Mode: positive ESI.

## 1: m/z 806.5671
strong (>30%): 184.0734 [C5H15NO4P+] 806.5702 [precursor]
weak (<5%): 179.9809 560.8781 747.4902
Which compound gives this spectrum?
Ion C46H81NO8P+, likely [M+H]+ of C46H80NO8P; structure open. Likely class: Glycerophospholipids. tR 406 s.

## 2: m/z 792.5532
strong (>30%): 651.5342 [C43H71O4+] 652.5388
medium (5-30%): 57.0680 184.0721 [C5H15NO4P+]
weak (<5%): 135.0780 171.1147 493.3897 526.2924 725.5610 740.4892
What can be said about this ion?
Ion formula C45H79NO8P+; adduct and structure open. Likely class: Glycerophospholipids. tR 392 s.

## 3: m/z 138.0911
strong (>30%): 121.0878 [C8H11N+•] 138.0907 [precursor]
medium (5-30%): 43.0180 [C2H3O+ loss of C6H9N] 78.0391 106.0644 [C7H8N+ loss of CH4O]
weak (<5%): 67.0553 80.0489 [C5H6N+ loss of C3H6O] 94.0668 95.0706 96.0869
What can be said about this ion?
Ion formula C8H12NO+; adduct and structure open. tR 411 s.
Chance of each structure: 2,4,6-Trimethylpyridine 1-oxide, Cc1cc(C)[n+]([O-])c(C)c1 as [M+H]+, p=17% | 1-hydroxy-3,4,5-trimethylpyridin-1-ium, Cc1c[n+](O)cc(C)c1C as [M]+, p=9% | 1-hydroxy-2,3,4-trimethylpyridin-1-ium, Cc1cc[n+](O)c(C)c1C as [M]+, p=9% | 1-hydroxy-2,3,6-trimethylpyridin-1-ium, Cc1ccc(C)[n+](O)c1C as [M]+, p=8% | 2,4,5-trimethyl-1-oxidopyridin-1-ium, Cc1cc(C)[n+]([O-])cc1C as [M+H]+, p=4% | none of these, p=53%

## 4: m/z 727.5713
strong (>30%): 184.0725 [C5H15NO4P+] 727.5672 [precursor]
medium (5-30%): 293.3008 337.2751 338.2752 339.2888 [C21H39O3+] 361.2755 391.2790 392.2928 668.4881
What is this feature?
Level 3: SM 36:3;O2 | C41H79N2O6P | [M+H]+. tR 366 s.

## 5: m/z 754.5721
strong (>30%): 184.0732 [C5H15NO4P+] 363.2881 [C23H39O3+] 613.5512 [C41H73O3+]
medium (5-30%): 57.0699 [C4H9+] 337.2720 [C21H37O3+] 366.2637 [C21H36NO4+] 392.2935 393.2883 [C23H39NO4+•] 611.5359 [C41H71O3+] 614.5527
Annotation?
Ion formula C43H81NO7P+; adduct and structure open. tR 395 s.

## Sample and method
Species: Homo sapiens
Acquired on: 6545 Q-TOF LC/MS
Study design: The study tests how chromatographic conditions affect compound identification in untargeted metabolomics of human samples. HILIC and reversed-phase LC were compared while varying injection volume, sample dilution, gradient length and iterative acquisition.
Run details: dose: 10 uL injection
Study: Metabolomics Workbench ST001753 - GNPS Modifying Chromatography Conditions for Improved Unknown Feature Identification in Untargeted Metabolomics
Tags: GNPS
